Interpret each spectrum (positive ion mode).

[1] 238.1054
strong, above 50% of base peak: 105.0336 [C7H5O+]	163.0755 [C10H11O2+]	238.1055 [C10H17NNaO4+ precursor] | medium, 15-50%: 59.0497 [C3H7O+]	89.0598 [C4H9O2+] | weak, below 15%: 57.0339	87.0441 [C4H7O2+]	90.9765	115.0756	133.0859 [C6H13O3+]	149.0599 [C9H9O2+]	178.0863 [C10H12NO2+]	213.9223
Interpretation: Composition C10H17NNaO4+; not identified further. Another ion of the same compound would help confirm this. Estimated probability 0.95. tR 1.8 min.

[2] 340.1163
strong, above 50% of base peak: 296.1253 [C16H19NNaO3+]	340.1164 [C17H19NNaO5+ precursor] | medium, 15-50%: 58.0657 [C3H8N+] | weak, below 15%: 60.0560	63.9599	80.9481	114.0907	130.8965	148.9502	164.1073 [C10H14NO+]	165.1105	171.9852	188.1071	211.8388	224.1046	252.1371	297.1273	314.1362	321.1529	322.2479
Interpretation: Composition C17H19NNaO5+; not identified further. Another ion of the same compound would help confirm this. Estimated probability 0.91. tR 1.9 min.

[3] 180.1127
strong, above 50% of base peak: 180.1127 [C9H14N3O+ precursor] | medium, 15-50%: 97.0761 [C5H9N2+]	121.0645 [C8H9O+]	121.0757 [C7H9N2+]	138.1023 [C7H12N3+]	139.0862 [C7H11N2O+]	139.0974	162.1023 [C9H12N3+] | weak, below 15%: 56.0500 [C3H6N+]	59.0608 [C2H7N2+]	82.0653 [C5H8N+]	109.0760 [C6H9N2+]	120.0524	122.0964 [C8H12N+]	123.0913 [C7H11N2+]	135.0917 [C8H11N2+]	137.1073 [C8H13N2+]	138.0910 [C8H12NO+]	138.9928	139.1228	163.0861 [C9H11N2O+]	164.0815 [C8H10N3O+]
Interpretation: Composition C9H14N3O+; not identified further. Estimated probability 0.99. tR 7.7 min.

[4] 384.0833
strong, above 50% of base peak: 74.0967 [C4H12N+]	311.0808 [C15H15F2NO2S+•] | medium, 15-50%: 156.0116 [C6H6NO2S+]	384.0842 [C16H16F2N3O4S+ precursor] | weak, below 15%: 64.9536	156.0770 [C6H10N3O2+]	270.0884	312.0820
Interpretation: Ion C16H16F2N3O4S+; neutral C16H15F2N3O4S, RDBE 10; structure open. tR 2.6 min.

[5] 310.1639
strong, above 50% of base peak: 246.1125 [C14H16NO3+]	292.1545 [C16H22NO4+] | medium, 15-50%: 73.0288 [C3H5O2+]	89.0598 [C4H9O2+]	101.0237 [C4H5O3+]	129.0548 [C6H9O3+]	164.1067 [C10H14NO+]	310.1642 [C16H24NO5+ precursor] | weak, below 15%: 133.0856 [C6H13O3+]	220.0226	286.9314	293.1551
Interpretation: Composition C16H24NO5+; not identified further. Estimated probability 0.99. tR 1.5 min.

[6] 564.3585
strong, above 50% of base peak: 89.0598 [C4H9O2+]	133.0859 [C6H13O3+] | weak, below 15%: 87.0441 [C4H7O2+]	90.9761	107.1365	177.1124 [C8H17O4+]	244.8038	381.0825	436.3351	437.7034	547.3350
Interpretation: Composition C24H54NO13+; not identified further. Class: Organooxygen compounds. Estimated probability 1.00. tR 2.1 min.

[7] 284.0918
strong, above 50% of base peak: 284.0913 [C16H14NO4+ precursor] | weak, below 15%: 73.0285 [C3H5O2+]	80.0155	89.0598	133.0863	139.9730	156.0112	163.0768	186.0913 [C12H12NO+]	228.1024 [C14H14NO2+]	234.1354	239.1492	240.0651 [C14H10NO3+]	253.0847	256.0980 [C15H14NO3+]	258.0758 [C14H12NO4+]
Interpretation: Precursor ion composition C16H14NO4+; no structure assigned. tR 3.0 min.

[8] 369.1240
strong, above 50% of base peak: 337.0959 [C14H17N4O4S+] | medium, 15-50%: 124.0871 [C6H10N3+]	156.0116 [C6H6NO2S+]	180.0772 [C8H10N3O2+]	182.0923 [C8H12N3O2+] | weak, below 15%: 90.8932	90.9765	105.9177	110.1192	166.0611 [C7H8N3O2+]	224.1849	241.0197	305.9461	338.0984
Interpretation: Ion C15H21N4O5S+, likely [M+H]+ of C15H20N4O5S; structure open. Estimated probability 0.95. tR 3.3 min.

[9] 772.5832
strong, above 50% of base peak: 57.0341 [C3H5O+]	184.0737 [C5H15NO4P+] | medium, 15-50%: 59.0497 [C3H7O+]	157.1225 [C9H17O2+] | weak, below 15%: 55.0387	60.8861	80.0651	99.0808 [C6H11O+]	101.0963 [C6H13O+]	107.0848 [C8H11+]	115.0753 [C6H11O2+]	158.9626	195.0040	724.2208
Interpretation: Precursor ion composition C43H83NO8P+; no structure assigned. tR 4.7 min.

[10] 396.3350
strong, above 50% of base peak: 59.0497 [C3H7O+]	89.0598 [C4H9O2+]	133.0862 [C6H13O3+]	379.3109 | medium, 15-50%: 57.0704 [C4H9+]	71.0859 [C5H11+]	85.1012 [C6H13+]	239.1497 [C10H23O6+] | weak, below 15%: 62.9824	90.9767	104.9123	117.0919 [C6H13O2+]	177.1117 [C8H17O4+]	380.3081	390.6631
Interpretation: Ion C20H46NO6+, likely [M+NH4]+ of C20H42O6; structure open. Class: Organooxygen compounds. Estimated probability 0.95. tR 4.1 min.
Ranked candidates for C20H42O6 [M+NH4]+: 2-[2-[2-[2-(2-decoxyethoxy)ethoxy]ethoxy]ethoxy]ethanol, CCCCCCCCCCOCCOCCOCCOCCOCCO 0.52 | CCCCC(C)CCCCOCCOCCOCCOCCOCCO 0.06 | CCCCCCC(C)CCOCCOCCOCCOCCOCCO 0.05 | CC(C)CCCCCCCOCCOCCOCCOCCOCCO 0.04 | CCCCCC(C)CCCOCCOCCOCCOCCOCCO 0.04 | none of these 0.29

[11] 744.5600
strong, above 50% of base peak: 184.0735 [C5H15NO4P+] | medium, 15-50%: 73.0287 [C3H5O2+]	89.0596 | weak, below 15%: 57.0705 [C4H9+]	59.0496 [C3H7O+]	71.0861 [C5H11+]	85.1012	86.0969 [C5H12N+]	87.0443 [C4H7O2+]	97.1013	115.0750	117.0910	125.0000	133.0859	185.0768
Interpretation: Ion C41H79NO8P+, likely [M+H]+ of C41H78NO8P; structure open. Estimated probability 0.94. tR 5.2 min.

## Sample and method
Organism or sample type: Homo sapiens
Instrument: Q Exactive
Run details: extract: ethanol-water (9:1); run type: standard; method: C18 reverse phase, positive ESI, Q Exactive
